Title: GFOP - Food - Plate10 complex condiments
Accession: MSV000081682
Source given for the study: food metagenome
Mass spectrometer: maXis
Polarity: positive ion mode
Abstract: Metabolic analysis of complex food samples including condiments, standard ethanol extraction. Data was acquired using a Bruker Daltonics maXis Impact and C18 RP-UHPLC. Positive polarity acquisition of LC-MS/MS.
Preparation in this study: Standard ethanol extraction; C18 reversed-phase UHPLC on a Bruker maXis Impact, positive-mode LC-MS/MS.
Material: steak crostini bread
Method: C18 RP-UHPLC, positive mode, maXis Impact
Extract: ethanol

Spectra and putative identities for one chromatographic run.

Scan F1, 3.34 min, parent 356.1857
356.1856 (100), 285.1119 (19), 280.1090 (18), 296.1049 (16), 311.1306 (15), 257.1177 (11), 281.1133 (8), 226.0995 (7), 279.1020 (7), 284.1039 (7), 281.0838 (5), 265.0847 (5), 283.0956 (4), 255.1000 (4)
The ion is C21H26NO4+. Estimated probability 1.00.
Peak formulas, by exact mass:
- 255.1000 = C16H15O3+ (loss of C5H11NO)
- 257.1177 = C16H17O3+ (loss of C5H9NO)
- 279.1020 = C18H15O3+ (loss of C3H11NO)
- 280.1090 = C18H16O3+•
- 283.0956 = C17H15O4+ (loss of C4H11N)
- 284.1039 = C17H16O4+•
- 285.1119 = C17H17O4+ (loss of C4H9N)
- 296.1049 = C18H16O4+•
- 356.1856 = C21H26NO4+ precursor

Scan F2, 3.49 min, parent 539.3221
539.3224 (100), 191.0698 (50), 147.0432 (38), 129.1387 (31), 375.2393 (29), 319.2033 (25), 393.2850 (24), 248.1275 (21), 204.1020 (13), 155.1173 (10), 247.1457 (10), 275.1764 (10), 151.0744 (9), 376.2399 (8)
Likely formula C30H42N4O5 ([M+H]+, ion C30H43N4O5+). Estimated probability 0.99.
Chance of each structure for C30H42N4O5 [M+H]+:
- COc1ccc(C=CC(=O)N2CCCCNCCCNC(c3ccc(O)cc3)CC(=O)NCCC2)cc1OC (in silico) 0.13
- something else 0.87
Peak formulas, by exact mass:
- 129.1387 = C7H17N2+
- 147.0432 = C9H7O2+
- 151.0744 = C9H11O2+
- 155.1173 = C8H15N2O+
- 191.0698 = C11H11O3+
- 204.1020 = C12H14NO2+
- 248.1275 = C14H18NO3+
- 375.2393 = C20H31N4O3+ (loss of C10H12O2)
- 393.2850 = C21H37N4O3+ (loss of C9H6O2)
- 539.3224 = C30H43N4O5+ precursor

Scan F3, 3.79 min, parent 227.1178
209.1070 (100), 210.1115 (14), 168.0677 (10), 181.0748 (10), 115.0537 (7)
The ion is C14H15N2O+. Estimated probability 1.00.
Peak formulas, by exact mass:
- 115.0537 = C9H7+ (loss of C5H8N2O)
- 168.0677 = C11H8N2+•
- 181.0748 = C12H9N2+ (loss of C2H6O)
- 209.1070 = C14H13N2+ (loss of H2O)

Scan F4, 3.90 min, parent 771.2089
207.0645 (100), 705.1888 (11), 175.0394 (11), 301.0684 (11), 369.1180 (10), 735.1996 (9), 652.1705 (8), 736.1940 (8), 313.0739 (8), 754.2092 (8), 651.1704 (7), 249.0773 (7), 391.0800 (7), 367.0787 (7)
The ion is C37H39O18+. Estimated probability 1.00.
Peak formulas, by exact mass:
- 175.0394 = C10H7O3+
- 207.0645 = C11H11O4+
- 367.0787 = C20H15O7+
- 369.1180 = C17H21O9+
- 391.0800 = C22H15O7+
- 651.1704 = C33H31O14+ (loss of C4H8O4)

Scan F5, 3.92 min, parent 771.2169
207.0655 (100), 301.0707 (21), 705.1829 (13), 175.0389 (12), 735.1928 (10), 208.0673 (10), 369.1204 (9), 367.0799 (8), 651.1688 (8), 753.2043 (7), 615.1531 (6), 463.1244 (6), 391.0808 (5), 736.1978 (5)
The ion is C37H39O18+. Estimated probability 1.00.
Peak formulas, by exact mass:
- 175.0389 = C10H7O3+
- 207.0655 = C11H11O4+
- 301.0707 = C16H13O6+
- 367.0799 = C20H15O7+
- 391.0808 = C22H15O7+
- 463.1244 = C22H23O11+
- 615.1531 = C26H31O17+ (loss of C11H8O)
- 651.1688 = C33H31O14+ (loss of C4H8O4)
- 705.1829 = C36H33O15+ (loss of CH6O3)
- 735.1928 = C37H35O16+ (loss of 2 H2O)
- 753.2043 = C37H37O17+ (loss of H2O)

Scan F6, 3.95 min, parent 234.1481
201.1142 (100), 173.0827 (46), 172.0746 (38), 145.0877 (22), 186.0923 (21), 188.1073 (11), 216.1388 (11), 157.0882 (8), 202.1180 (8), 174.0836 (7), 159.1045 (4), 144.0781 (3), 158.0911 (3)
The ion is C14H20NO2+. Class: Indoles and derivatives. Estimated probability 1.00.
Peak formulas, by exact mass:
- 145.0877 = C10H11N+•
- 172.0746 = C11H10NO+ (loss of C3H10O)
- 173.0827 = C11H11NO+•
- 188.1073 = C12H14NO+ (loss of C2H6O)
- 201.1142 = C13H15NO+•

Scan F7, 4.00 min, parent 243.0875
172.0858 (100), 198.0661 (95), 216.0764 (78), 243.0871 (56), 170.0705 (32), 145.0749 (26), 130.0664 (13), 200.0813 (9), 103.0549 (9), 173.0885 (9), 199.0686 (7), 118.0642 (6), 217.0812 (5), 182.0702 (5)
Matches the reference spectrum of lumichrome. Formula C12H10N4O2, ion [M+H]+, structure Cc1cc2nc3nc(O)nc(O)c3nc2cc1C. Compound class: Organoheterocyclic compounds / Pteridines and derivatives.
Peak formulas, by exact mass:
- 103.0549 = C8H7+ (loss of C4H4N4O2)
- 118.0642 = C8H8N+ (loss of C4H3N3O2)
- 145.0749 = C9H9N2+ (loss of C3H2N2O2)
- 170.0705 = C10H8N3+ (loss of C2H3NO2)
- 172.0858 = C10H10N3+ (loss of C2HNO2)
- 182.0702 = C11H8N3+ (loss of CH3NO2)
- 198.0661 = C11H8N3O+ (loss of CH3NO)
- 200.0813 = C11H10N3O+ (loss of HNCO)
- 216.0764 = C11H10N3O2+ (loss of HCN)
- 243.0871 = C12H11N4O2+ precursor

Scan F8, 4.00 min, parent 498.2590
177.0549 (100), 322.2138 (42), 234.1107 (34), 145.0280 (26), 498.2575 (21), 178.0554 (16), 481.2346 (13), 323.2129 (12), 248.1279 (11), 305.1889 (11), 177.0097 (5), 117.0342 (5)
The ion is C27H36N3O6+. Class: Phenols. Estimated probability 1.00.
Peak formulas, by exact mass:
- 117.0342 = C8H5O+
- 145.0280 = C9H5O2+
- 177.0549 = C10H9O3+
- 248.1279 = C14H18NO3+
- 305.1889 = C22H25O+ (loss of C5H11N3O5)
- 322.2138 = C19H30O4+•
- 498.2575 = C27H36N3O6+ precursor

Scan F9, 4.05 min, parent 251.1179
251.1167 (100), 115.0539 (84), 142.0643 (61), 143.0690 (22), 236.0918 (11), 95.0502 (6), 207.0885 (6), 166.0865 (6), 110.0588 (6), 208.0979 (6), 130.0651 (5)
Likely formula C16H14N2O ([M+H]+, ion C16H15N2O+). Class: Quinolines and derivatives. Estimated probability 0.95.
Chance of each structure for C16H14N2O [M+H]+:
- 2-[(2-methylquinolin-4-yl)amino]phenol, Cc1cc(Nc2ccccc2O)c2ccccc2n1 0.11
- something else 0.89
Peak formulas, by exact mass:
- 110.0588 = C6H8NO+ (loss of C10H7N)
- 115.0539 = C9H7+ (loss of C7H8N2O)
- 130.0651 = C9H8N+ (loss of C7H7NO)
- 142.0643 = C10H8N+ (loss of C6H7NO)
- 251.1167 = C16H15N2O+ precursor

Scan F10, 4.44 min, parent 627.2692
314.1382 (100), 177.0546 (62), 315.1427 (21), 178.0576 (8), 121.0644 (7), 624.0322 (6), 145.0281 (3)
The ion is C36H39N2O8+. Class: Phenols. Estimated probability 1.00.
Peak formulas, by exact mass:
- 121.0644 = C8H9O+
- 177.0546 = C10H9O3+
- 314.1382 = C18H20NO4+

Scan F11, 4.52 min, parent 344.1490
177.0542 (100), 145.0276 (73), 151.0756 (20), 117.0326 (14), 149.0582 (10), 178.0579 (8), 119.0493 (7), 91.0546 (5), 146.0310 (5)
[M+H]+ of n-feruloyl-3-methoxytyramine (C19H21NO5); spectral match. COc1cc(C=CC(O)=NCCc2ccc(O)c(OC)c2)ccc1O. Compound class: Phenylpropanoids and polyketides / Cinnamic acids and derivatives.
Peak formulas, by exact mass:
- 117.0326 = C8H5O+
- 119.0493 = C8H7O+
- 145.0276 = C9H5O2+ (loss of C10H17NO3)
- 151.0756 = C9H11O2+ (loss of C10H11NO3)
- 177.0542 = C10H9O3+ (loss of C9H13NO2)

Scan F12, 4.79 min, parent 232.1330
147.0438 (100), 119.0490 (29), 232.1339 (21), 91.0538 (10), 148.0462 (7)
The ion is C14H18NO2+. Class: Cinnamic acids and derivatives. Estimated probability 1.00.
Peak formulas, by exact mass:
- 91.0538 = C7H7+ (loss of C7H11NO2)
- 119.0490 = C8H7O+ (loss of C6H11NO)
- 147.0438 = C9H7O2+ (loss of C5H11N)
- 232.1339 = C14H18NO2+ precursor

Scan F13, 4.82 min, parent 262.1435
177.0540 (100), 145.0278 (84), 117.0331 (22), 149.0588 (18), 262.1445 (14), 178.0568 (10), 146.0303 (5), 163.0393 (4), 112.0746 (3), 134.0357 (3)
The ion is C15H20NO3+. Class: Cinnamic acids and derivatives. Estimated probability 1.00.
Peak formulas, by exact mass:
- 117.0331 = C8H5O+ (loss of C7H15NO2)
- 145.0278 = C9H5O2+ (loss of C6H15NO)
- 149.0588 = C9H9O2+ (loss of C6H11NO)
- 163.0393 = C9H7O3+ (loss of C6H13N)
- 177.0540 = C10H9O3+ (loss of C5H11N)
- 262.1445 = C15H20NO3+ precursor

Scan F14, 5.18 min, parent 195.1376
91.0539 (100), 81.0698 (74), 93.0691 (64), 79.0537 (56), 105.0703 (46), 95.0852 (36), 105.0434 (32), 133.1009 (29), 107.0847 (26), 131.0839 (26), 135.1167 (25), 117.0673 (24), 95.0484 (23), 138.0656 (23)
The ion is C12H19O2+. Estimated probability 1.00.
Peak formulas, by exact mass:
- 79.0537 = C6H7+ (loss of C6H12O2)
- 81.0698 = C6H9+ (loss of C6H10O2)
- 91.0539 = C7H7+ (loss of C5H12O2)
- 93.0691 = C7H9+ (loss of C5H10O2)
- 95.0484 = C6H7O+ (loss of C6H12O)
- 95.0852 = C7H11+ (loss of C5H8O2)
- 105.0703 = C8H9+ (loss of C4H10O2)
- 107.0847 = C8H11+ (loss of C4H8O2)
- 133.1009 = C10H13+ (loss of C2H6O2)
- 135.1167 = C10H15+ (loss of C2H4O2)

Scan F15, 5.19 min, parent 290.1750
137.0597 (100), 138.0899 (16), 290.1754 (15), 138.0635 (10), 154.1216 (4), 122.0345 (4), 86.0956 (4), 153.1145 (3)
The ion is C17H24NO3+. Class: Phenols. Estimated probability 0.99.
Peak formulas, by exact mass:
- 137.0597 = C8H9O2+ (loss of C9H15NO)
- 154.1216 = C9H16NO+ (loss of C8H8O2)
- 290.1754 = C17H24NO3+ precursor

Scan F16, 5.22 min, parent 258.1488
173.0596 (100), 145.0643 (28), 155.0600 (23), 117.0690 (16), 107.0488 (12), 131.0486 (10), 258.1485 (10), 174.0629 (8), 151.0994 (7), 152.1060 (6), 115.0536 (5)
The ion is C16H20NO2+. Estimated probability 1.00.
Peak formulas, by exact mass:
- 107.0488 = C7H7O+ (loss of C9H13NO)
- 115.0536 = C9H7+ (loss of C7H13NO2)
- 117.0690 = C9H9+ (loss of C7H11NO2)
- 131.0486 = C9H7O+ (loss of C7H13NO)
- 145.0643 = C10H9O+ (loss of C6H11NO)
- 152.1060 = C9H14NO+ (loss of C7H6O)
- 173.0596 = C11H9O2+ (loss of C5H11N)
- 258.1485 = C16H20NO2+ precursor

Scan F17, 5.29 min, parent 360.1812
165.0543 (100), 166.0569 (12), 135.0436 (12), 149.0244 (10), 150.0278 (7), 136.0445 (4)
The ion is C20H26NO5+. Estimated probability 0.98.
Peak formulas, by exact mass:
- 135.0436 = C8H7O2+
- 165.0543 = C9H9O3+ (loss of C11H17NO2)

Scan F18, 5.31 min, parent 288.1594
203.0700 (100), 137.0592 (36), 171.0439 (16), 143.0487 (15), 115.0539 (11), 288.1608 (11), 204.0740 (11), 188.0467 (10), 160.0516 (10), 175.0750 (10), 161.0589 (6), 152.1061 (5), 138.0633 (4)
The ion is C17H22NO3+. Class: Phenols. Estimated probability 1.00.
Peak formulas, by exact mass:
- 115.0539 = C9H7+ (loss of C8H15NO3)
- 137.0592 = C8H9O2+ (loss of C9H13NO)
- 143.0487 = C10H7O+ (loss of C7H15NO2)
- 152.1061 = C9H14NO+ (loss of C8H8O2)
- 160.0516 = C10H8O2+•
- 161.0589 = C10H9O2+ (loss of C7H13NO)
- 171.0439 = C11H7O2+ (loss of C6H15NO)
- 175.0750 = C11H11O2+ (loss of C6H11NO)
- 188.0467 = C11H8O3+•
- 203.0700 = C12H11O3+ (loss of C5H11N)
- 288.1608 = C17H22NO3+ precursor

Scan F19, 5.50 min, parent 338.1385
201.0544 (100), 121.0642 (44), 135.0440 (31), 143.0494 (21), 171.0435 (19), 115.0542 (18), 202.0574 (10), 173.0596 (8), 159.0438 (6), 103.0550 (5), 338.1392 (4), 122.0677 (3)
The ion is C20H20NO4+. Class: Benzodioxoles. Estimated probability 1.00.
Peak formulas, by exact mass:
- 115.0542 = C9H7+
- 121.0642 = C8H9O+
- 135.0440 = C8H7O2+
- 143.0494 = C10H7O+ (loss of C10H13NO3)
- 159.0438 = C10H7O2+ (loss of C10H13NO2)
- 171.0435 = C11H7O2+ (loss of C9H13NO2)
- 173.0596 = C11H9O2+ (loss of C9H11NO2)
- 201.0544 = C12H9O3+ (loss of C8H11NO)
- 338.1392 = C20H20NO4+ precursor

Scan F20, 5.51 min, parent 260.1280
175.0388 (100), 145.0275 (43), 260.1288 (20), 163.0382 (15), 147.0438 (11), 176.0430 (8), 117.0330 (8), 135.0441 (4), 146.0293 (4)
[M+H]+, C15H17NO3, O=C(C=Cc1ccc2c(c1)OCO2)N1CCCCC1, Ilepcimide [level 2]. (Cinnamic acids and derivatives).
Peak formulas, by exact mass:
- 117.0330 = C8H5O+ (loss of C7H13NO2)
- 135.0441 = C8H7O2+ (loss of C7H11NO)
- 145.0275 = C9H5O2+ (loss of C6H13NO)
- 147.0438 = C9H7O2+ coumaroyl acylium
- 163.0382 = C9H7O3+ caffeoyl acylium
- 175.0388 = C10H7O3+ from *C(=O)C=Cc1ccc2c(c1)OCO2
- 260.1288 = C15H18NO3+ precursor

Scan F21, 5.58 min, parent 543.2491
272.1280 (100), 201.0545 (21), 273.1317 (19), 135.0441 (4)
The ion is C32H35N2O6+. Class: Benzodioxoles. Estimated probability 1.00.
Peak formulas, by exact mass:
- 135.0441 = C8H7O2+
- 201.0545 = C12H9O3+
- 272.1280 = C16H18NO3+

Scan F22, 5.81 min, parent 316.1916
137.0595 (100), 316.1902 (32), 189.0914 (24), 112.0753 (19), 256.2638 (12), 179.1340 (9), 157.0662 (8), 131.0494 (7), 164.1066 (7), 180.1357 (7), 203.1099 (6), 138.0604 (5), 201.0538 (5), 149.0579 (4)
Likely formula C19H25NO3 ([M+H]+, ion C19H26NO3+). Class: Phenols. Estimated probability 0.92.
Chance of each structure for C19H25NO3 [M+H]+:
- COc1cc(CCC=CC=CC(=O)N2CCCCC2)ccc1O (in silico) 0.18
- something else 0.82
Peak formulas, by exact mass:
- 112.0753 = C6H10NO+
- 131.0494 = C9H7O+ (loss of C10H19NO2)
- 137.0595 = C8H9O2+ (loss of C11H17NO)
- 164.1066 = C10H14NO+ (loss of C9H12O2)
- 189.0914 = C12H13O2+ (loss of C7H13NO)
- 201.0538 = C12H9O3+ (loss of C7H17N)
- 316.1902 = C19H26NO3+ precursor

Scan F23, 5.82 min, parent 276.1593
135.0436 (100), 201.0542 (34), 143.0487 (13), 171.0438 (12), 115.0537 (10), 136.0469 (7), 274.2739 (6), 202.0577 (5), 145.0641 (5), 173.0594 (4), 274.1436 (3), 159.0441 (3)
The ion is C16H22NO3+. Class: Benzodioxoles. Estimated probability 1.00.
Peak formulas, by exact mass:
- 115.0537 = C9H7+ (loss of C7H15NO3)
- 135.0436 = C8H7O2+ (loss of C8H15NO)
- 143.0487 = C10H7O+ (loss of C6H15NO2)
- 145.0641 = C10H9O+ (loss of C6H13NO2)
- 173.0594 = C11H9O2+ (loss of C5H13NO)

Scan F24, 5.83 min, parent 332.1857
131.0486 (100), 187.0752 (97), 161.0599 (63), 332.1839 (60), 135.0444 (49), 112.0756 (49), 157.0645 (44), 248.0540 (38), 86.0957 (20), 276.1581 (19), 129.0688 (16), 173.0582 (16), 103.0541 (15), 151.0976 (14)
The ion is C19H26NO4+. Class: Benzodioxoles. Estimated probability 0.99.
Peak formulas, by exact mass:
- 86.0957 = C5H12N+
- 103.0541 = C8H7+
- 112.0756 = C6H10NO+
- 129.0688 = C10H9+
- 131.0486 = C9H7O+
- 135.0444 = C8H7O2+ (loss of C11H19NO2)
- 157.0645 = C11H9O+ (loss of C8H17NO3)
- 161.0599 = C10H9O2+ (loss of C9H17NO2)
- 187.0752 = C12H11O2+ (loss of C7H15NO2)
- 276.1581 = C16H22NO3+ (loss of C3H4O)
- 332.1839 = C19H26NO4+ precursor

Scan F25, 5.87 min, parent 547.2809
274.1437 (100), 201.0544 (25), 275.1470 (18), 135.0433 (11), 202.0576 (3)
The ion is C32H39N2O6+. Class: Benzodioxoles. Estimated probability 0.98.
Peak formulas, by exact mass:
- 135.0433 = C8H7O2+
- 201.0544 = C12H9O3+
- 274.1437 = C16H20NO3+

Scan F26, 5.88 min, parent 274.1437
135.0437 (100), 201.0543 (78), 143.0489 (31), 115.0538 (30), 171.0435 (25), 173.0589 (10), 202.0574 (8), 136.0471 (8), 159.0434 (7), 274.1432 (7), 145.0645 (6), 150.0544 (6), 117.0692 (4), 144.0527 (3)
Level 2: Piperlonguminine | C16H19NO3 | [M+H]+ | CC(C)CNC(=O)C=CC=Cc1ccc2c(c1)OCO2. Class: Organoheterocyclic compounds / Benzodioxoles.
Peak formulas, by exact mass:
- 115.0538 = C9H7+ (loss of C7H13NO3)
- 117.0692 = C9H9+ (loss of C7H11NO3)
- 135.0437 = C8H7O2+ (loss of C8H13NO)
- 143.0489 = C10H7O+ (loss of C6H13NO2)
- 145.0645 = C10H9O+ (loss of C6H11NO2)
- 150.0544 = C8H8NO2+ (loss of C8H12O)
- 159.0434 = C10H7O2+ (loss of C6H13NO)
- 171.0435 = C11H7O2+ (loss of C5H13NO)
- 173.0589 = C11H9O2+ from *C=CC=Cc1ccc2c(c1)OCO2
- 201.0543 = C12H9O3+ from *C(=O)C=CC=Cc1ccc2c(c1)OCO2
- 274.1432 = C16H20NO3+ precursor

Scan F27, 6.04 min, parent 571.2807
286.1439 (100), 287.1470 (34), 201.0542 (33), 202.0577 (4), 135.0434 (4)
The ion is C34H39N2O6+. Class: Benzodioxoles. Estimated probability 1.00.
Peak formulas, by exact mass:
- 201.0542 = C12H9O3+
- 286.1439 = C17H20NO3+

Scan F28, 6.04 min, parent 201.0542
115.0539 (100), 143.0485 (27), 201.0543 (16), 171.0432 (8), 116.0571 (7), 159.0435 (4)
The ion is C12H9O3+. Class: Benzodioxoles. Estimated probability 1.00.
Peak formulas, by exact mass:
- 115.0539 = C9H7+ (loss of C3H2O3)
- 143.0485 = C10H7O+ (loss of C2H2O2)
- 159.0435 = C10H7O2+ (loss of C2H2O)
- 171.0432 = C11H7O2+ (loss of CH2O)
- 201.0543 = C12H9O3+ precursor

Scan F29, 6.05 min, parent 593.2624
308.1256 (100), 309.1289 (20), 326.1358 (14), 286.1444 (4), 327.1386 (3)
The ion is C34H38N2NaO6+. Estimated probability 0.96.
Peak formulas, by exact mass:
- 308.1256 = C17H19NNaO3+
- 326.1358 = C17H21NNaO4+

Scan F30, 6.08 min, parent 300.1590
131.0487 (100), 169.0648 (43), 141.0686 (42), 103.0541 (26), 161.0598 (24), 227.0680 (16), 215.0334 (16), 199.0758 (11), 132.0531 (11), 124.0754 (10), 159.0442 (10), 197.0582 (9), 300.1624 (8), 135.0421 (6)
Likely formula C18H21NO3 ([M+H]+, ion C18H22NO3+). Class: Benzodioxoles. Estimated probability 0.97.
Chance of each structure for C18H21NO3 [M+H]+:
- CC(C)CNC(=O)C=CC=CC=Cc1ccc2c(c1)OCO2 (in silico) 0.19
- something else 0.81
Peak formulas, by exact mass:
- 103.0541 = C8H7+ (loss of C10H15NO3)
- 124.0754 = C7H10NO+ (loss of C11H12O2)
- 131.0487 = C9H7O+ (loss of C9H15NO2)
- 141.0686 = C11H9+ (loss of C7H13NO3)
- 159.0442 = C10H7O2+ (loss of C8H15NO)
- 161.0598 = C10H9O2+ (loss of C8H13NO)
- 169.0648 = C12H9O+ (loss of C6H13NO2)
- 197.0582 = C13H9O2+ (loss of C5H13NO)
- 199.0758 = C13H11O2+ (loss of C5H11NO)

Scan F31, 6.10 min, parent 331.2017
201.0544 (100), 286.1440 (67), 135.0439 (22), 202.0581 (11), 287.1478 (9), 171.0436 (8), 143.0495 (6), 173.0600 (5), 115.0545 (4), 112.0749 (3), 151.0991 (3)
Likely formula C19H26N2O3 ([M+H]+, ion C19H27N2O3+). Class: Benzodioxoles. Estimated probability 0.99.
Peak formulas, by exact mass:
- 115.0545 = C9H7+
- 135.0439 = C8H7O2+ (loss of C11H20N2O)
- 143.0495 = C10H7O+ (loss of C9H20N2O2)
- 171.0436 = C11H7O2+ (loss of C8H20N2O)
- 173.0600 = C11H9O2+ (loss of C8H18N2O)
- 201.0544 = C12H9O3+ (loss of C7H18N2)
- 286.1440 = C17H20NO3+ (loss of C2H7N)

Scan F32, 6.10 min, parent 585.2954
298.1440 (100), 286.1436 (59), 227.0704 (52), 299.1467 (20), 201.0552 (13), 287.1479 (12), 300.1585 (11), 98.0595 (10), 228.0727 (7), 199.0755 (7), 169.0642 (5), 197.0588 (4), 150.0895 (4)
The ion is C35H41N2O6+. Class: Benzodioxoles. Estimated probability 0.93.
Peak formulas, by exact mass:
- 98.0595 = C5H8NO+
- 169.0642 = C12H9O+
- 197.0588 = C13H9O2+
- 199.0755 = C13H11O2+
- 227.0704 = C14H11O3+
- 286.1436 = C17H20NO3+
- 298.1440 = C18H20NO3+
- 300.1585 = C18H22NO3+

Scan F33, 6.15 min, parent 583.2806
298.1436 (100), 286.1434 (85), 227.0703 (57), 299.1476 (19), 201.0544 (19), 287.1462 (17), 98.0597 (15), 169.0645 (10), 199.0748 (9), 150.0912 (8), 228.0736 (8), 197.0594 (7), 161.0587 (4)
The ion is C35H39N2O6+. Estimated probability 0.94.
Peak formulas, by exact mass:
- 98.0597 = C5H8NO+
- 150.0912 = C9H12NO+
- 169.0645 = C12H9O+
- 197.0594 = C13H9O2+
- 199.0748 = C13H11O2+
- 201.0544 = C12H9O3+
- 227.0703 = C14H11O3+
- 286.1434 = C17H20NO3+
- 298.1436 = C18H20NO3+
